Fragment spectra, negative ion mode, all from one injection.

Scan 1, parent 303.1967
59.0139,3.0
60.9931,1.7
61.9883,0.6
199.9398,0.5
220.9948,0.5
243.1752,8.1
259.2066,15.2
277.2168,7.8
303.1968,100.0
Composition C19H27O3-; not identified further. Collision energy 27.5.
Peak assignments: 59.0139 C2H3O2- | 60.9931 CHO3- | 243.1752 C17H23O- loss of C2H4O2 | 259.2066 C18H27O- loss of CO2 | 303.1968 C19H27O3- precursor

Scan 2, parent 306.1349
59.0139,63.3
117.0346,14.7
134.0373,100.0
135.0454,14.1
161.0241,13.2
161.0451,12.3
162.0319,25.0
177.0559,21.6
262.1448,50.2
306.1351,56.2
Ion C16H20NO5-, likely [M-H]- of C16H21NO5; structure open. Collision energy 27.5.
Ranked candidates for C16H21NO5 [M-H]-: COc1cc(C=CC(=O)NC(CC(C)C)C(=O)O)ccc1O 22% | none of these 78%
Peak assignments: 59.0139 C2H3O2- | 117.0346 C8H5O- loss of C8H15NO4 | 134.0373 C8H6O2-• | 135.0454 C8H7O2- loss of C8H13NO3 | 161.0241 C9H5O3- loss of C7H15NO2 | 161.0451 C6H9O5- loss of C10H11N | 162.0319 C9H6O3-• | 177.0559 C10H9O3- loss of C6H11NO2 | 262.1448 C15H20NO3- loss of CO2 | 306.1351 C16H20NO5- precursor

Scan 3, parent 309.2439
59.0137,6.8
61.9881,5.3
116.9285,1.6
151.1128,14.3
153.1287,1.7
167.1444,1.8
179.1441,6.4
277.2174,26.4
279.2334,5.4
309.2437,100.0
Composition C19H33O3-; not identified further. Collision energy 27.5.
Peak assignments: 59.0137 C2H3O2- | 151.1128 C10H15O- loss of C9H18O2 | 153.1287 C10H17O- loss of C9H16O2 | 167.1444 C11H19O- loss of C8H14O2 | 179.1441 C12H19O- loss of C7H14O2 | 277.2174 C18H29O2- loss of CH4O | 279.2334 C18H31O2- loss of CH2O | 309.2437 C19H33O3- precursor

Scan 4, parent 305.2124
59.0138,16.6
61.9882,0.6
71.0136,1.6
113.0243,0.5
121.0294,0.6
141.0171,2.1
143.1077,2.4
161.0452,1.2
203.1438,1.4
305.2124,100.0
Ion C19H29O3-, likely [M-H]- of C19H30O3; structure open. Collision energy 27.5.
Peak assignments: 59.0138 C2H3O2- | 71.0136 C3H3O2- | 143.1077 C8H15O2- loss of C11H14O | 203.1438 C14H19O- loss of C5H10O2 | 305.2124 C19H29O3- precursor

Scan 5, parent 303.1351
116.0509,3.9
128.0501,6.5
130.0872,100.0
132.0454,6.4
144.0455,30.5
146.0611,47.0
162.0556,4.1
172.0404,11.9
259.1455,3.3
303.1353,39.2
Ion C16H19N2O4-, likely [M-H]- of C16H20N2O4; structure open. Likely class: Carboxylic acids and derivatives. Collision energy 27.5.
Peak assignments: 128.0501 C9H6N- loss of C7H13NO4 | 130.0872 C6H12NO2- loss of C10H7NO2 | 132.0454 C8H6NO- loss of C8H13NO3 | 144.0455 C9H6NO- loss of C7H13NO3 | 146.0611 C9H8NO- loss of C7H11NO3 | 162.0556 C9H8NO2- loss of C7H11NO2 | 172.0404 C10H6NO2- loss of C6H13NO2 | 303.1353 C16H19N2O4- precursor

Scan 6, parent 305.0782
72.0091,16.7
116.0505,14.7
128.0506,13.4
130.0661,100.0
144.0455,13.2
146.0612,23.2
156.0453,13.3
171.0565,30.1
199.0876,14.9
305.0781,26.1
Ion C14H13N2O6-, likely [M-H]- of C14H14N2O6; structure open. Collision energy 27.5.
Ranked candidates for C14H14N2O6 [M-H]-: 2-oxindole-3-acetyl-aspartic acid, O=C(O)CC(NC(=O)CC1C(=O)Nc2ccccc21)C(=O)O 15% | O=C(O)C(CC(O)(Cc1c[nH]c2ccccc12)C(=O)O)=NO 7% | none of these 78%
Peak assignments: 72.0091 C2H2NO2- | 116.0505 C8H6N- loss of C6H7NO6 | 128.0506 C9H6N- loss of C5H7NO6 | 130.0661 C9H8N- loss of C5H5NO6 | 144.0455 C9H6NO- loss of C5H7NO5 | 146.0612 C9H8NO- loss of C5H5NO5 | 156.0453 C10H6NO- loss of C4H7NO5 | 171.0565 C10H7N2O- loss of C4H6O5 | 199.0876 C12H11N2O- loss of C2H2O5 | 305.0781 C14H13N2O6- precursor

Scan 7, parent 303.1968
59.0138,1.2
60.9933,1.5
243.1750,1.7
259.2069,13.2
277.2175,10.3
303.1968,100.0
Composition C19H27O3-; not identified further. Collision energy 27.5.
Peak assignments: 59.0138 C2H3O2- | 60.9933 CHO3- | 243.1750 C17H23O- loss of C2H4O2 | 259.2069 C18H27O- loss of CO2 | 303.1968 C19H27O3- precursor

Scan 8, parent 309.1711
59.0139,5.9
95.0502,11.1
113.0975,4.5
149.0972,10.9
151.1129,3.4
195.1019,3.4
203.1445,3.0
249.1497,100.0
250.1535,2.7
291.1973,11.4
Composition C17H25O5-; not identified further. Collision energy 27.5.
Peak assignments: 59.0139 C2H3O2- | 95.0502 C6H7O- | 113.0975 C7H13O- loss of C10H12O4 | 149.0972 C10H13O- loss of C7H12O4 | 249.1497 C15H21O3- loss of C2H4O2

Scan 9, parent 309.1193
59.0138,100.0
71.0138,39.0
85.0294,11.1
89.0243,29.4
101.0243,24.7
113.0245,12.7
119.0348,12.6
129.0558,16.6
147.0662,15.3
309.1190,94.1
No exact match. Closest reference: Trehalose, OCC1OC(OC2OC(CO)C(O)C(O)C2O)C(O)C(O)C1O ([M-H]- 341.1089), shifted by -31.9898 (-O2). 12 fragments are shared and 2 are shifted. Ion C12H21O9-, neutral C12H22O9. Suggests two oxygens fewer. The scaffold is a hypothesis. Collision energy 27.5.
Peak assignments: 59.0138 C2H3O2- | 71.0138 C3H3O2- | 85.0294 C4H5O2- | 89.0243 C3H5O3- | 101.0243 C4H5O3- | 113.0245 C5H5O3- loss of C7H16O6 | 119.0348 C4H7O4- loss of C8H14O5 | 129.0558 C6H9O3- loss of C6H12O6 | 147.0662 C6H11O4- loss of C6H10O5 | 309.1190 C12H21O9- precursor

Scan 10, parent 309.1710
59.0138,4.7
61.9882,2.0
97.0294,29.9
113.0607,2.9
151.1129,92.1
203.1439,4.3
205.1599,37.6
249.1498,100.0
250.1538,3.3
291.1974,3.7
Composition C17H25O5-; not identified further. Collision energy 27.5.
Peak assignments: 59.0138 C2H3O2- | 97.0294 C5H5O2- | 151.1129 C10H15O- loss of C7H10O4 | 203.1439 C14H19O- loss of C3H6O4 | 205.1599 C14H21O- loss of C3H4O4 | 249.1498 C15H21O3- loss of C2H4O2

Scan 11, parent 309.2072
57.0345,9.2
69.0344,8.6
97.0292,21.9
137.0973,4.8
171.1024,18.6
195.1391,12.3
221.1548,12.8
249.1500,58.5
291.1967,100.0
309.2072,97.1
Composition C18H29O4-; not identified further. Collision energy 27.5.
Peak assignments: 57.0345 C3H5O- | 69.0344 C4H5O- | 97.0292 C5H5O2- | 137.0973 C9H13O- loss of C9H16O3 | 171.1024 C9H15O3- loss of C9H14O | 195.1391 C12H19O2- loss of C6H10O2 | 221.1548 C14H21O2- loss of C4H8O2 | 249.1500 C15H21O3- loss of C3H8O | 291.1967 C18H27O3- loss of H2O | 309.2072 C18H29O4- precursor

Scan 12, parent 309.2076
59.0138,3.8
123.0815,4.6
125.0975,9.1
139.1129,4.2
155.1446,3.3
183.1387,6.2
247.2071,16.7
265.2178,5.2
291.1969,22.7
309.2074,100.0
Composition C18H29O4-; not identified further. Collision energy 27.5.
Peak assignments: 59.0138 C2H3O2- | 123.0815 C8H11O- loss of C10H18O3 | 125.0975 C8H13O- loss of C10H16O3 | 139.1129 C9H15O- loss of C9H14O3 | 155.1446 C10H19O- loss of C8H10O3 | 183.1387 C11H19O2- loss of C7H10O2 | 247.2071 C17H27O- loss of CH2O3 | 265.2178 C17H29O2- loss of CO2 | 291.1969 C18H27O3- loss of H2O | 309.2074 C18H29O4- precursor

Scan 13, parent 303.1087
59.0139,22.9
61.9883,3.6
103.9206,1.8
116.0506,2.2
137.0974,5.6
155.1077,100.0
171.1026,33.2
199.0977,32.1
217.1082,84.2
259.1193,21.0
Composition C13H19O8-; not identified further. Collision energy 27.5.
Peak assignments: 59.0139 C2H3O2- | 137.0974 C9H13O- loss of C4H6O7 | 155.1077 C9H15O2- loss of C4H4O6 | 171.1026 C9H15O3- loss of C4H4O5 | 199.0977 C10H15O4- loss of C3H4O4 | 217.1082 C10H17O5- loss of C3H2O3

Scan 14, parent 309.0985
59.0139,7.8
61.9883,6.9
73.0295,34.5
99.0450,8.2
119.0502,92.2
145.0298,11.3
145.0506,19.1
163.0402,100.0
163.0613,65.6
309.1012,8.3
Ion C15H17O7-, likely [M-H]- of C15H18O7; structure open. Collision energy 27.5.
Peak assignments: 59.0139 C2H3O2- | 73.0295 C3H5O2- | 99.0450 C5H7O2- | 119.0502 C8H7O- loss of C7H10O6 | 145.0298 C9H5O2- loss of C6H12O5 | 145.0506 C6H9O4- loss of C9H8O3 | 163.0402 C9H7O3- loss of C6H10O4 | 163.0613 C6H11O5- loss of C9H6O2 | 309.1012 C15H17O7- precursor

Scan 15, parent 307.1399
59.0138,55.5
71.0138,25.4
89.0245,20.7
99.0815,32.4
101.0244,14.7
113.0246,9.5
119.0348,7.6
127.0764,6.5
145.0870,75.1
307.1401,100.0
Composition C13H23O8-; not identified further. Likely class: Fatty Acyls. Collision energy 27.5.
Peak assignments: 59.0138 C2H3O2- | 71.0138 C3H3O2- | 89.0245 C3H5O3- | 99.0815 C6H11O- | 101.0244 C4H5O3- | 113.0246 C5H5O3- loss of C8H18O5 | 119.0348 C4H7O4- loss of C9H16O4 | 127.0764 C7H11O2- loss of C6H12O6 | 145.0870 C7H13O3- loss of C6H10O5 | 307.1401 C13H23O8- precursor

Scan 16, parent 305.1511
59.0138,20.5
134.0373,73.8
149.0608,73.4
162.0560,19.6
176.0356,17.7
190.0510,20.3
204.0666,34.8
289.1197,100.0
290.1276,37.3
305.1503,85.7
C16H22N2O4, [M-H]-: N-(4-acetamidobutyl)-3-(4-hydroxy-3-methoxyphenyl)prop-2-enamide or an isomer (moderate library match). COc1cc(C=CC(=O)NCCCCNC(C)=O)ccc1O. Collision energy 27.5.
Peak assignments: 134.0373 C8H6O2-• | 149.0608 C9H9O2- loss of C7H12N2O2 | 162.0560 C9H8NO2- loss of C7H13NO2 | 176.0356 C9H6NO3- loss of C7H15NO | 190.0510 C10H8NO3- loss of C6H13NO | 204.0666 C11H10NO3- loss of C5H11NO | 289.1197 C15H17N2O4- loss of CH4 | 290.1276 C15H18N2O4-• | 305.1503 C16H21N2O4- precursor

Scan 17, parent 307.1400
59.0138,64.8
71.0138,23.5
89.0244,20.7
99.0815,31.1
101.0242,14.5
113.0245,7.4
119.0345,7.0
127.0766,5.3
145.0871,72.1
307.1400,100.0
Ion C13H23O8-, likely [M-H]- of C13H24O8; structure open. Collision energy 27.5.
Peak assignments: 59.0138 C2H3O2- | 71.0138 C3H3O2- | 89.0244 C3H5O3- | 99.0815 C6H11O- | 101.0242 C4H5O3- | 113.0245 C5H5O3- loss of C8H18O5 | 119.0345 C4H7O4- loss of C9H16O4 | 127.0766 C7H11O2- loss of C6H12O6 | 145.0871 C7H13O3- loss of C6H10O5 | 307.1400 C13H23O8- precursor

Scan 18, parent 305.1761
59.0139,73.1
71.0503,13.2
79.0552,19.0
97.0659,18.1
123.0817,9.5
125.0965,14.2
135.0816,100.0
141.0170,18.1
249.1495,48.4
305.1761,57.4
Ion C18H25O4-, likely [M-H]- of C18H26O4; structure open. Collision energy 27.5.
Peak assignments: 59.0139 C2H3O2- | 71.0503 C4H7O- | 79.0552 C6H7- | 97.0659 C6H9O- | 123.0817 C8H11O- loss of C10H14O3 | 125.0965 C8H13O- loss of C10H12O3 | 135.0816 C9H11O- loss of C9H14O3 | 249.1495 C15H21O3- loss of C3H4O | 305.1761 C18H25O4- precursor

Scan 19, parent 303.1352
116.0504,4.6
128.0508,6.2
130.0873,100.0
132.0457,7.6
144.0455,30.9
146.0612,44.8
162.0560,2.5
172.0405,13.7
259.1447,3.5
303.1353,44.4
Ion C16H19N2O4-, likely [M-H]- of C16H20N2O4; structure open. Collision energy 27.5.
Peak assignments: 116.0504 C8H6N- loss of C8H13NO4 | 128.0508 C9H6N- loss of C7H13NO4 | 130.0873 C6H12NO2- loss of C10H7NO2 | 132.0457 C8H6NO- loss of C8H13NO3 | 144.0455 C9H6NO- loss of C7H13NO3 | 146.0612 C9H8NO- loss of C7H11NO3 | 172.0405 C10H6NO2- loss of C6H13NO2 | 303.1353 C16H19N2O4- precursor

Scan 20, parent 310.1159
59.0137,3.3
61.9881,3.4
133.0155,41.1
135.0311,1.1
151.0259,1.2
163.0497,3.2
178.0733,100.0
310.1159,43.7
Ion C12H16N5O5-, likely [M-H]- of C12H17N5O5; structure open. Collision energy 27.5.
Ranked candidates for C12H17N5O5 [M-H]-: CCNc1nc2c(ncn2C2OC(CO)C(O)C2O)c(=O)[nH]1 9% | N2,N2-Dimethylguanosine, CN(C)c1nc2c(ncn2C2OC(CO)C(O)C2O)c(=O)[nH]1 5% | none of these 86%
Peak assignments: 178.0733 C7H8N5O- loss of C5H8O4 | 310.1159 C12H16N5O5- precursor

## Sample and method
Source given for the study: Zea mays
Acquired on: Q Exactive
Title: Reference metabolome of Zea mays, several tissues, redundant spectra removed
